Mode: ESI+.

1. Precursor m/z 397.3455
93.0694|0.084 = C7H9+
95.0851|0.397 = C7H11+
105.0695|0.075 = C8H9+
107.0852|0.138 = C8H11+
109.1008|0.201 = C8H13+
119.0852|0.062 = C9H11+
121.1009|0.109 = C9H13+
123.1165|0.120 = C9H15+
133.1008|0.139 = C10H13+
135.1166|0.285 = C10H15+
147.1167|0.098 = C11H15+
149.1323|0.064 = C11H17+
151.1479|0.120 = C11H19+
159.1164|0.059 = C12H15+
161.1322|0.163 = C12H17+
163.1480|0.108 = C12H19+
173.1322|0.061 = C13H17+
175.1479|0.080 = C13H19+
187.1476|0.060 = C14H19+
189.1636|0.073 = C14H21+
201.1636|0.056 = C15H21+
205.1586|0.071 = C14H21O+
215.1790|0.054 = C16H23+
217.1947|0.192 = C16H25+
227.1792|0.065 = C17H23+
229.1944|0.082 = C17H25+
245.1895|0.067 = C17H25O+
259.2050|0.107 = C18H27O+
285.2208|0.080 = C20H29O+
311.2725|0.088 = C23H35+ (loss of C5H10O)
323.2725|0.177 = C24H35+ (loss of C4H10O)
327.2675|0.074 = C23H35O+ (loss of C5H10)
328.2751|0.076 = C23H36O+•
341.2831|0.169 = C24H37O+ (loss of C4H8)
379.3347|0.171 = C28H43+ (loss of H2O)
397.3456|1.000 = C28H45O+ precursor
-> Composition C28H45O+; not identified further. tR 10.5 min.

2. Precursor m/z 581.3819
95.0851|0.254 = C7H11+
107.0853|0.303 = C8H11+
109.1009|0.358 = C8H13+
121.1009|0.319 = C9H13+
123.1165|0.267 = C9H15+
133.1009|0.374 = C10H13+
135.1166|0.594 = C10H15+
147.1165|0.269 = C11H15+
203.1793|0.398 = C15H23+
221.0808|0.221 = C12H13O4+
231.1745|0.310 = C16H23O+
275.1278|0.393 = C16H19O4+
289.1432|0.501 = C17H21O4+
291.1583|0.468 = C17H23O4+
293.1377|0.340 = C16H21O5+
305.1385|0.231 = C17H21O5+
307.1528|0.380 = C17H23O5+
341.1749|0.283 = C21H25O4+
343.1903|0.366 = C21H27O4+
355.1897|0.363 = C22H27O4+
359.1845|0.717 = C21H27O5+
361.2005|0.340 = C21H29O5+
373.2003|0.391 = C22H29O5+
377.1954|0.677 = C21H29O6+
389.1950|0.571 = C22H29O6+
411.2522|0.305 = C26H35O4+
439.2479|0.295 = C27H35O5+
441.2619|0.283 = C27H37O5+
457.2578|0.425 = C27H37O6+
479.3154|0.224 = C31H43O4+
495.3106|0.339 = C31H43O5+ (loss of C5H10O)
497.3239|0.349 = C31H45O5+ (loss of C5H8O)
513.3202|0.367 = C31H45O6+ (loss of C5H8)
525.3191|0.284 = C32H45O6+ (loss of C4H8)
563.3752|0.387
581.3847|1.000 = C36H53O6+ precursor
-> Ion formula probably C36H53O6+. tR 10.8 min.

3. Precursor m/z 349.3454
93.0691|0.012 = C7H9+
95.0850|0.126 = C7H11+
97.0643|0.010
97.1007|0.141 = C7H13+
107.0851|0.020 = C8H11+
109.1008|0.131 = C8H13+
111.0799|0.012 = C7H11O+
111.1164|0.101 = C8H15+
121.1007|0.045 = C9H13+
123.1165|0.078 = C9H15+
125.0959|0.011
125.1323|0.038 = C9H17+
135.1165|0.066 = C10H15+
137.1322|0.052 = C10H17+
139.1113|0.008
149.1322|0.048 = C11H17+
151.1478|0.025 = C11H19+
163.1479|0.032 = C12H19+
165.1632|0.012
177.1632|0.026 = C13H21+
179.1797|0.011
191.1795|0.020 = C14H23+
205.1943|0.016 = C15H25+
219.2108|0.014 = C16H27+
225.0759|0.012
233.2259|0.012 = C17H29+
237.2202|0.008
247.2414|0.016 = C18H31+
249.2589|0.011
261.2579|0.019 = C19H33+ (loss of C5H12O)
275.1272|0.011
275.2730|0.012 = C20H35+ (loss of C4H10O)
293.1373|0.045
331.1919|0.026
331.3352|0.294 = C24H43+ (loss of H2O)
349.3458|1.000 = C24H45O+ precursor
-> Composition C24H45O+; not identified further. tR 10.9 min.

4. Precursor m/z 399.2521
123.1166|0.023
217.0857|0.070 = C13H13O3+
257.1171|0.042 = C16H17O3+
273.1483|0.240 = C17H21O3+
275.1275|1.000 = C16H19O4+
315.1591|0.038
329.1760|0.023
329.2101|0.027
331.1899|0.190 = C20H27O4+ (loss of C5H8)
343.1901|0.080 = C21H27O4+ (loss of C4H8)
399.2517|0.065 = C25H35O4+ precursor
-> Composition C25H35O4+; not identified further. tR 10.9 min.

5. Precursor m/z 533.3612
133.1009|0.037
177.0543|0.028
195.0650|0.034
203.0700|0.022
215.1791|0.022
221.0805|0.111 = C12H13O4+
255.0203|0.077
265.1434|0.021
275.1274|0.043 = C16H19O4+
277.1429|0.335 = C16H21O4+
283.1324|0.041 = C18H19O3+
283.2419|0.035
323.1633|0.027
331.1902|0.020
339.1947|0.221 = C22H27O3+
341.1740|1.000 = C21H25O4+
345.2057|0.023
391.2264|0.078 = C26H31O3+
395.2238|0.033
397.2368|0.205 = C25H33O4+
407.2576|0.030
409.2366|0.251 = C26H33O4+
447.2892|0.056 = C30H39O3+ (loss of C5H10O)
463.3211|0.052 = C31H43O3+ (loss of C4H6O)
465.2993|0.404 = C30H41O4+ (loss of C5H8)
515.3525|0.045 = C35H47O3+ (loss of H2O)
533.3625|0.092 = C35H49O4+ precursor
-> Ion formula probably C35H49O4+. tR 11.0 min.

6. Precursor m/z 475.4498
93.0695|0.015
95.0851|0.138 = C7H11+
97.1007|0.063 = C7H13+
105.0696|0.012
107.0852|0.019
109.1009|0.115 = C8H13+
111.1165|0.041 = C8H15+
119.0853|0.014
121.1009|0.061 = C9H13+
123.1166|0.079 = C9H15+
125.1323|0.012
133.1010|0.016
135.1166|0.065 = C10H15+
137.1323|0.043 = C10H17+
147.1167|0.013
149.1323|0.043 = C11H17+
151.1479|0.031 = C11H19+
161.1323|0.013
163.1480|0.026 = C12H19+
165.1634|0.015
175.1478|0.026 = C13H19+
177.1636|0.013
179.1793|0.013
233.2259|0.013
247.2418|0.011
275.2724|0.012
289.2888|0.011
317.2834|0.013
331.2996|0.014
345.3153|0.013
359.3305|0.014
429.4440|0.012
439.4295|0.107 = C32H55+ (loss of 2 H2O)
447.4551|0.022 = C31H59O+ (loss of CO)
457.4400|0.512 = C32H57O+ (loss of H2O)
475.4502|1.000 = C32H59O2+ precursor
-> Composition C32H59O2+; not identified further. Likely class: Fatty Acyls. tR 11.0 min.

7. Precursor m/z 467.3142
95.0852|0.024
109.1009|0.053 = C8H13+
123.1168|0.021
135.1165|0.033
203.0703|0.036
209.0806|0.023
219.1013|0.027
221.0806|0.141 = C12H13O4+
223.0963|0.026
265.1435|0.021
275.1278|0.029
277.1431|0.585 = C16H21O4+
285.1482|0.075 = C18H21O3+
325.1792|0.035
331.1902|0.031
341.2107|0.224 = C22H29O3+
343.1900|1.000 = C21H27O4+
345.2059|0.028
351.1957|0.022
393.2420|0.060 = C26H33O3+ (loss of C4H10O)
397.2391|0.031
399.2523|0.279 = C25H35O4+ (loss of C5H8)
411.2525|0.360 = C26H35O4+ (loss of C4H8)
449.3042|0.038
467.3147|0.774 = C30H43O4+ precursor
-> Ion formula probably C30H43O4+. May be an in-source fragment. tR 11.2 min.

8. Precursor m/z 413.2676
123.1165|0.023
217.0856|0.068 = C13H13O3+
273.1480|0.264 = C17H21O3+
289.1429|1.000 = C17H21O4+
329.1762|0.040
329.2094|0.044 = C21H29O3+ (loss of C5H8O)
343.1902|0.021
345.2055|0.156 = C21H29O4+ (loss of C5H8)
357.2050|0.060 = C22H29O4+ (loss of C4H8)
413.2659|0.049 = C26H37O4+ precursor
-> Composition C26H37O4+; not identified further. tR 11.7 min.

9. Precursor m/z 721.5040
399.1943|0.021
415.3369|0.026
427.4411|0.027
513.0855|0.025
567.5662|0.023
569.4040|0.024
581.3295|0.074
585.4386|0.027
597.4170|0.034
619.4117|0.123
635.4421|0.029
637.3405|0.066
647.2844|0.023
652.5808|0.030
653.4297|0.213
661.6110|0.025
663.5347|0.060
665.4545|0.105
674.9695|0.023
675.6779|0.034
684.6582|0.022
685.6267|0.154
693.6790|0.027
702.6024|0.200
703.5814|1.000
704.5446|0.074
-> No annotation. tR 12.0 min.

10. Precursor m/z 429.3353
93.0694|0.055 = C7H9+
95.0850|0.096 = C7H11+
97.1006|0.049 = C7H13+
107.0852|0.136 = C8H11+
109.1008|0.109 = C8H13+
119.0852|0.048 = C9H11+
121.1008|0.085 = C9H13+
123.1166|0.081 = C9H15+
131.0853|0.053 = C10H11+
133.1009|0.060 = C10H13+
135.1166|0.087 = C10H15+
137.1322|0.048 = C10H17+
145.1010|0.061 = C11H13+
147.1166|0.091 = C11H15+
149.0957|0.080 = C10H13O+
149.1322|0.118 = C11H17+
159.1164|0.054 = C12H15+
161.0959|0.060 = C11H13O+
161.1322|0.087 = C12H17+
163.1478|0.132 = C12H19+
173.1321|0.051 = C13H17+
175.1114|0.090 = C12H15O+
175.1478|0.048 = C13H19+
177.1634|0.070 = C13H21+
187.1478|0.059 = C14H19+
189.1270|0.074 = C13H17O+
191.1064|0.240 = C12H15O2+
205.1219|0.057 = C13H17O2+
205.1584|0.059 = C14H21O+
233.2259|0.099 = C17H29+
245.2264|0.048 = C18H29+
269.1896|0.080 = C19H25O+
369.3144|0.091 = C26H41O+ (loss of C2H4O2)
393.3147|0.376 = C28H41O+ (loss of 2 H2O)
411.3252|0.360 = C28H43O2+ (loss of H2O)
429.3355|1.000 = C28H45O3+ precursor
-> C28H45O3+; most likely C28H44O3 as [M+H]+. No structure assigned. tR 12.0 min.
Chance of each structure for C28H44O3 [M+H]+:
Ergosterol peroxide, CC(C)C(C)C=CC(C)C1CCC2C1(C)CCC1C23C=CC2(CC(O)CCC12C)OO3 (0.18)
CC1=CCCC2(C)C(CCC2C(C)C=CC(C)C(C)C)C(=O)CC2OC(CC1)CC2=O (0.07)
CC(C)C(C)C=CC(C)C1CCC2C(=CC3OOCC4=C3CC(O)CC4)CCCC21C (0.03)
other (0.72)

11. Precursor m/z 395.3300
95.0851|0.018 = C7H11+
97.1008|0.012 = C7H13+
107.0853|0.013 = C8H11+
109.1008|0.016 = C8H13+
123.1167|0.014 = C9H15+
125.1323|0.012 = C9H17+
133.1008|0.012 = C10H13+
145.1010|0.020 = C11H13+
147.1168|0.016 = C11H15+
159.1165|0.024 = C12H15+
173.1322|0.012 = C13H17+
185.1321|0.015 = C14H17+
199.1482|0.022 = C15H19+
211.1480|0.019 = C16H19+
213.1634|0.025 = C16H21+
227.1428|0.013 = C16H19O+
231.1739|0.012 = C16H23O+
237.1635|0.020 = C18H21+
241.1586|0.015 = C17H21O+
251.1790|0.044 = C19H23+
253.1945|0.025 = C19H25+
265.1953|0.013 = C20H25+
269.1896|0.041 = C19H25O+
269.2259|0.062 = C20H29+
271.2054|0.012 = C19H27O+
279.2102|0.012 = C21H27+
283.2420|0.017 = C21H31+
293.2259|0.094 = C22H29+
297.2209|0.012 = C21H29O+ (loss of C7H14)
307.2414|0.048 = C23H31+ (loss of C5H12O)
311.2366|0.156 = C22H31O+ (loss of C6H12)
325.2521|0.037 = C23H33O+ (loss of C5H10)
335.2727|0.033 = C25H35+ (loss of C3H8O)
337.2884|0.015 = C25H37+ (loss of C3H6O)
377.3198|0.240 = C28H41+ (loss of H2O)
395.3306|1.000 = C28H43O+ precursor
-> Composition C28H43O+; not identified further. Likely class: Steroids and steroid derivatives. tR 12.0 min.

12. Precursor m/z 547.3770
107.0851|0.025
121.1007|0.021
133.1006|0.043 = C10H13+
135.1168|0.023
209.0803|0.050 = C11H13O4+
217.0859|0.038
219.1016|0.030
235.0961|0.156 = C13H15O4+
271.1313|0.037
273.1488|0.030
283.1330|0.055 = C18H19O3+
283.2415|0.034
287.1268|0.021
289.1428|0.334 = C17H21O4+
291.1583|0.371 = C17H23O4+
337.1778|0.029
339.1945|0.377 = C22H27O3+
343.1901|0.051 = C21H27O4+
345.2050|0.023
355.1898|1.000 = C22H27O4+
357.2054|0.074 = C22H29O4+
359.2210|0.020
363.1953|0.025
393.2411|0.043 = C26H33O3+
395.2574|0.034
405.2414|0.073 = C27H33O3+
407.2575|0.049 = C27H35O3+
409.2375|0.038
411.2522|0.320 = C26H35O4+
423.2521|0.250 = C27H35O4+
461.3047|0.058 = C31H41O3+ (loss of C5H10O)
463.3211|0.069 = C31H43O3+ (loss of C5H8O)
479.3143|0.450 = C31H43O4+ (loss of C5H8)
529.3684|0.048 = C36H49O3+ (loss of H2O)
547.3777|0.084 = C36H51O4+ precursor
-> Ion formula probably C36H51O4+. This ion alone may not settle the call. tR 12.2 min.

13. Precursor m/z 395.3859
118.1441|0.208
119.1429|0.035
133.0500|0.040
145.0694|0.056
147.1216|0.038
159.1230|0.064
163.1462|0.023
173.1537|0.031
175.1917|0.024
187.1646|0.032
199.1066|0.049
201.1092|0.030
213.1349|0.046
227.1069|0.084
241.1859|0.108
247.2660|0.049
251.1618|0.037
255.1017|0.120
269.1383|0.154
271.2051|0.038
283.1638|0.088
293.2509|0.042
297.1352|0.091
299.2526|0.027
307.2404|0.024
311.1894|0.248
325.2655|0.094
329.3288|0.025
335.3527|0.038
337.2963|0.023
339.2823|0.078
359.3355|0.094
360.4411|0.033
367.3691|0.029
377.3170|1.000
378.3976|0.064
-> Not annotated. tR 12.4 min.

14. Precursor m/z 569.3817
95.0853|0.153 = C7H11+
109.1009|0.154 = C8H13+
121.1010|0.146 = C9H13+
125.1067|0.114
135.1167|0.174 = C10H15+
137.1330|0.133 = C10H17+
202.1075|0.110
209.0803|0.110 = C11H13O4+
219.1015|0.110 = C13H15O3+
221.0802|0.162 = C12H13O4+
261.1120|0.159 = C15H17O4+
275.1276|0.156 = C16H19O4+
277.1430|0.779 = C16H21O4+
293.1380|0.455 = C16H21O5+
301.1452|0.159
329.1738|0.132 = C20H25O4+
339.1927|0.146
341.1761|0.196
345.2056|0.236 = C21H29O4+
357.2057|0.697 = C22H29O4+
358.2083|0.291
359.1843|0.775 = C21H27O5+
375.2144|0.252 = C22H31O5+
376.2177|0.392
377.2244|0.383
391.2313|0.109
409.2367|0.520 = C26H33O4+
415.2444|0.188
427.2473|1.000 = C26H35O5+
445.2566|0.338 = C26H37O6+
483.3082|0.311 = C30H43O5+ (loss of C5H10O)
499.3483|0.131
501.3212|0.243 = C30H45O6+ (loss of C5H8)
550.4422|0.163
551.3654|0.117
551.5300|0.239
-> C35H53O6+; most likely C35H52O6 as [M+H]+. No structure assigned. tR 12.4 min.

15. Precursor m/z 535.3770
95.0852|0.028
107.0851|0.020
109.1010|0.058 = C8H13+
121.1010|0.027
123.1168|0.028
135.1167|0.055 = C10H15+
195.0646|0.025
203.0699|0.022
219.1015|0.032
221.0807|0.128 = C12H13O4+
223.0964|0.021
273.1472|0.028
275.1271|0.053 = C16H19O4+
275.1633|0.025
277.1429|0.336 = C16H21O4+
285.1479|0.084 = C18H21O3+
285.2589|0.025
325.1792|0.040
331.1889|0.034
341.2103|0.185 = C22H29O3+
343.1898|1.000 = C21H27O4+
345.2067|0.030
393.2412|0.058 = C26H33O3+
397.2365|0.039
399.2515|0.080 = C25H35O4+
409.2732|0.022
411.2520|0.191 = C26H35O4+
449.3034|0.047 = C30H41O3+ (loss of C5H10O)
458.3690|0.026
465.3393|0.020
467.3147|0.138 = C30H43O4+ (loss of C5H8)
517.3642|0.039
-> Ion formula probably C35H51O4+. Likely class: Prenol lipids. tR 12.5 min.

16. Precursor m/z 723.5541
95.0851|0.045 = C7H11+
109.1008|0.044 = C8H13+
132.1017|0.043
137.0595|0.049 = C8H9O2+
149.0955|0.044 = C10H13O+
149.1323|0.040 = C11H17+
164.0928|0.042
165.0908|1.000 = C10H13O2+
175.0752|0.068 = C11H11O2+
177.0909|0.046 = C11H13O2+
185.0960|0.086 = C13H13O+
189.0909|0.067 = C12H13O2+
199.1116|0.721 = C14H15O+
201.1270|0.034
203.1064|0.271 = C13H15O2+
205.1225|0.067 = C13H17O2+
217.1219|0.269 = C14H17O2+
231.1380|0.050 = C15H19O2+
243.1380|0.034
249.1850|0.041 = C16H25O2+
277.1795|0.178 = C17H25O3+
395.2581|0.053 = C26H35O3+
411.2528|0.069 = C26H35O4+
413.2678|0.038
423.2517|0.104 = C27H35O4+
425.2694|0.035
425.3409|0.196 = C29H45O2+
427.3564|0.393 = C29H47O2+
429.2623|0.054 = C26H37O5+
441.2631|0.159 = C27H37O5+
465.3006|0.036
481.2944|0.134 = C30H41O5+
669.5225|0.101 = C46H69O3+ (loss of 3 H2O)
687.5328|0.350 = C46H71O4+ (loss of 2 H2O)
705.5427|0.352 = C46H73O5+ (loss of H2O)
723.5603|0.046 = C46H75O6+ precursor
-> C46H75O6+; most likely C46H74O6 as [M+H]+. No structure assigned. tR 12.7 min.

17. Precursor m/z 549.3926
109.1009|0.039
123.1166|0.051 = C9H15+
135.1166|0.079 = C10H15+
209.0806|0.029
217.0858|0.034
219.1011|0.095 = C13H15O3+
223.0965|0.034
235.0961|0.339 = C13H15O4+
237.1115|0.050 = C13H17O4+
273.1482|0.034
275.1636|0.028
285.1479|0.107 = C18H21O3+
289.1430|0.065 = C17H21O4+
291.1584|0.467 = C17H23O4+
339.1946|0.038
341.2105|0.244 = C22H29O3+
355.1904|0.023
357.2053|1.000 = C22H29O4+
359.2213|0.038
365.2118|0.020
407.2578|0.055 = C27H35O3+
409.2722|0.021
411.2512|0.044 = C26H35O4+
413.2678|0.072 = C26H37O4+
425.2679|0.208 = C27H37O4+
463.3202|0.033
465.3360|0.025
481.3307|0.115 = C31H45O4+ (loss of C5H8)
531.3845|0.020
549.3934|0.042 = C36H53O4+ precursor
-> Ion formula probably C36H53O4+. Likely class: Prenol lipids. tR 12.8 min.

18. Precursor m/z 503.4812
93.0694|0.012
95.0851|0.143 = C7H11+
97.1007|0.073 = C7H13+
107.0852|0.023 = C8H11+
109.1009|0.122 = C8H13+
111.1165|0.043 = C8H15+
119.0853|0.014
121.1010|0.053 = C9H13+
123.1166|0.077 = C9H15+
125.1321|0.014
133.1011|0.016
135.1166|0.063 = C10H15+
137.1323|0.044 = C10H17+
147.1167|0.016
149.1323|0.045 = C11H17+
151.1479|0.030 = C11H19+
161.1323|0.012
163.1478|0.025 = C12H19+
165.1636|0.018
175.1478|0.025 = C13H19+
177.1636|0.016
179.1790|0.014
275.2730|0.012
303.3042|0.012
317.2838|0.012
331.2993|0.015
345.3155|0.013
359.3317|0.015
373.3460|0.012
387.3630|0.013
401.3774|0.012
457.4756|0.013
467.4608|0.114 = C34H59+ (loss of 2 H2O)
475.4871|0.019
485.4714|0.534 = C34H61O+ (loss of H2O)
503.4820|1.000 = C34H63O2+ precursor
-> Composition C34H63O2+; not identified further. tR 13.0 min.

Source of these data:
Source given for the study: soil microbial community
Mass spectrometer: LTQ Orbitrap Velos Pro
Sample: time: 10 min after wet-up; treatment: rewetting with water to 19% gravimetric water; method: LC-MS/MS positive mode, reversed-phase lipidomics; material: arid grassland soil
Title: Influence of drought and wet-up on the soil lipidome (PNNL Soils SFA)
Tags: soil lipidomics, drought, wet-up
MassIVE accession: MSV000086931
